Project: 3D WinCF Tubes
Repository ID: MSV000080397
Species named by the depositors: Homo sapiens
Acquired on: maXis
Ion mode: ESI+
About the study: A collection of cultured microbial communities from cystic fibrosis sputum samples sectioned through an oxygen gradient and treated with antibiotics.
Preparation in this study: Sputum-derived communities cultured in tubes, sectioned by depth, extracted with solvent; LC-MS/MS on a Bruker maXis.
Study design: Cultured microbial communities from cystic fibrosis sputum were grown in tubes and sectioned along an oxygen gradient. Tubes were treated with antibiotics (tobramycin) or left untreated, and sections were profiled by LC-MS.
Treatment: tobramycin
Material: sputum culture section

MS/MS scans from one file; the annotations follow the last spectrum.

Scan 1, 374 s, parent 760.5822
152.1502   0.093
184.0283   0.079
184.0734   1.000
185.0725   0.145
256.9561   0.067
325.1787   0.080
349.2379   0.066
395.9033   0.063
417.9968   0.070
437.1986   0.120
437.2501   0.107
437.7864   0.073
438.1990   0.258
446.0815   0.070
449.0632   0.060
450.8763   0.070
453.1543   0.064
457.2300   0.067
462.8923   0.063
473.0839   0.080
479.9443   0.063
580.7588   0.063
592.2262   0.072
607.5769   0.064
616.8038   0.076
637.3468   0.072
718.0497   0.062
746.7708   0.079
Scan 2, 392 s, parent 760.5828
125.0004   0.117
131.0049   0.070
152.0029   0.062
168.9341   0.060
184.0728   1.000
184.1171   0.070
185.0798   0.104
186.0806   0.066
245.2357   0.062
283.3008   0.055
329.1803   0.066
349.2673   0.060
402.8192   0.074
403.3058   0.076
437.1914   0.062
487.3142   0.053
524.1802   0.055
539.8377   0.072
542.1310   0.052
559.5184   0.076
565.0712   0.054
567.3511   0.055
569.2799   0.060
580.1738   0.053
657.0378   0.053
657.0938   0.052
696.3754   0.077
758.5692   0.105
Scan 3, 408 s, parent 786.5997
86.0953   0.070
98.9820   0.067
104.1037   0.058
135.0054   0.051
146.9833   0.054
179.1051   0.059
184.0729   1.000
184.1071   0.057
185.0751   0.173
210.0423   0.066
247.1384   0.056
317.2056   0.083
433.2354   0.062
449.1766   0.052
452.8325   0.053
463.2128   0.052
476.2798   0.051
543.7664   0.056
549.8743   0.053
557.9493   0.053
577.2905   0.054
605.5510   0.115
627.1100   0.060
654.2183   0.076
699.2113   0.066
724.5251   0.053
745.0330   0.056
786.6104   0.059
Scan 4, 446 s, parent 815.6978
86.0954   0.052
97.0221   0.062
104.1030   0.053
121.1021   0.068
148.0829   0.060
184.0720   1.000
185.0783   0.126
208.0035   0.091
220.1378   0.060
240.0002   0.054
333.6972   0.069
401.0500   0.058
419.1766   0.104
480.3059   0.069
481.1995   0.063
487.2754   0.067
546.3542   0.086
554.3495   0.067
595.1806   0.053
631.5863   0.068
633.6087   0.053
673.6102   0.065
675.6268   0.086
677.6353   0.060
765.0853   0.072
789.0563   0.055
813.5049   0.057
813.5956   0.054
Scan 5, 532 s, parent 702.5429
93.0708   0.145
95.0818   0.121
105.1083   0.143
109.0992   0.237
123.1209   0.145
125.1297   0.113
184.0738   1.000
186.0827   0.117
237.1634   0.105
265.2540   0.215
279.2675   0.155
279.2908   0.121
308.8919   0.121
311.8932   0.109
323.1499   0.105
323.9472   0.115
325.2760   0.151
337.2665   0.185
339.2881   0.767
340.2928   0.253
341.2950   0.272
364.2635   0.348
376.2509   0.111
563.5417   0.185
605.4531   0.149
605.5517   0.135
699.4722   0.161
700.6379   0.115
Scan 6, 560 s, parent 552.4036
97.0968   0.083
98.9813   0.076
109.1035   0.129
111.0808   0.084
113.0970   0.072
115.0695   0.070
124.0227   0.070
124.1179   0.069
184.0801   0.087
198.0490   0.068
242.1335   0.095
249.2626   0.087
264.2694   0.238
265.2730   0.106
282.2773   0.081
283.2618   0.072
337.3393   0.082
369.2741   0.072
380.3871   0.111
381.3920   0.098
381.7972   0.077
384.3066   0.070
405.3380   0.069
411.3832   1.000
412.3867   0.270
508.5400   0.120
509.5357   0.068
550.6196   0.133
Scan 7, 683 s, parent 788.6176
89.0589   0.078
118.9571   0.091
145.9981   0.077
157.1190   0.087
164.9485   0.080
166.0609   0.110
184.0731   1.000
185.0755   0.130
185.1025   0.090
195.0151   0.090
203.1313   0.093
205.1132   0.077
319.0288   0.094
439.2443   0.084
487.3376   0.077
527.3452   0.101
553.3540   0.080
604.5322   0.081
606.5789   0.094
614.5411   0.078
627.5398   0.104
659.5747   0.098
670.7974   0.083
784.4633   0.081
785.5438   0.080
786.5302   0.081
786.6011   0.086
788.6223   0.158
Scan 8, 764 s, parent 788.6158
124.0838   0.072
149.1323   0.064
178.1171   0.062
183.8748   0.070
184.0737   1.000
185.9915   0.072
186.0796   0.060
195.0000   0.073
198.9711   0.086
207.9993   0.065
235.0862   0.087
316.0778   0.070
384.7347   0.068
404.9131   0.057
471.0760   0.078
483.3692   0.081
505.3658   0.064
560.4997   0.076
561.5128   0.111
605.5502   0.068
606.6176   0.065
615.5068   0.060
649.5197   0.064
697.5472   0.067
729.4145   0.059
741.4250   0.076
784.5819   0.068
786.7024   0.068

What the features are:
1 (760.5822): Lipid: PC 34:1 (C42H82NO8P, [M+H]+). Only the total of carbons and double bonds is known.
Annotated peaks: 349.2379 C21H33O4+
2 (760.5828): Fragments are those of a phosphatidylcholine. Mass fits PC 34:1, C42H82NO8P, as [M+H]+.
Annotated peaks: 487.3142 C26H48O6P+ | 283.3008 C19H39O+ | 185.0798 C9H13O4+ | 125.0004 C2H6O4P+
3 (786.5997): The ion is C44H85NO8P+. Class: Glycerophospholipids.
Annotated peaks: 724.5251 C41H75NO7P+ loss of C3H10O | 605.5510 C39H73O4+ | 433.2354 C21H38O7P+ | 179.1051 C11H15O2+ | 146.9833 C4H4O4P+ | 86.0953 C5H12N+
4 (815.6978): SM 42:1;O2, C47H95N2O6P, [M+H]+; sphingomyelin by its class-specific fragments. Sum composition; the individual chains are not resolved.
Annotated peaks: 121.1021 C9H13+ | 86.0954 C5H12N+
5 (702.5429): Ion formula probably C39H77NO7P+. Class: Glycerophospholipids.
Annotated peaks: 605.5517 C39H73O4+ loss of H4NO3P | 605.4531 C33H66O7P+ loss of C6H11N | 563.5417 C37H71O3+ | 364.2635 C25H34NO+ | 339.2881 C21H39O3+ | 279.2675 C19H35O+ | 265.2540 C18H33O+ | 237.1634 C18H21+ | 93.0708 C7H9+
6 (552.4036): [M+H]+ of LPE 23:0, C28H58NO7P (rule-based lipid annotation).
Annotated peaks: 411.3832 C26H51O3+ | 405.3380 C26H45O3+ | 384.3066 C22H42NO4+ | 380.3871 C25H50NO+ | 369.2741 C18H42O5P+ | 283.2618 C18H35O2+ | 282.2773 C18H36NO+ | 264.2694 C18H34N+ | 113.0970 C7H13O+ | 111.0808 C7H11O+
7 (788.6176): Level 3: PC 36:1 | C44H86NO8P | [M+H]+.
Annotated peaks: 788.6223 C44H87NO8P+ precursor | 659.5747 C39H80O5P+ | 606.5789 C39H76NO3+ | 487.3376 C23H52O8P+ | 439.2443 C20H40O8P+ | 166.0609 C5H13NO3P+
8 (788.6158): Fragments are those of a phosphatidylcholine. Mass fits PC 36:1, C44H86NO8P, as [M+H]+. Only the total of carbons and double bonds is known.
Annotated peaks: 697.5472 C41H78O6P+ loss of C3H9NO2 | 649.5197 C36H74O7P+ | 615.5068 C36H72O5P+ | 606.6176 C40H80NO2+ | 605.5502 C39H73O4+ | 560.4997 C36H66NO3+ | 505.3658 C27H54O6P+ | 207.9993 C5H7NO6P+ | 149.1323 C11H17+
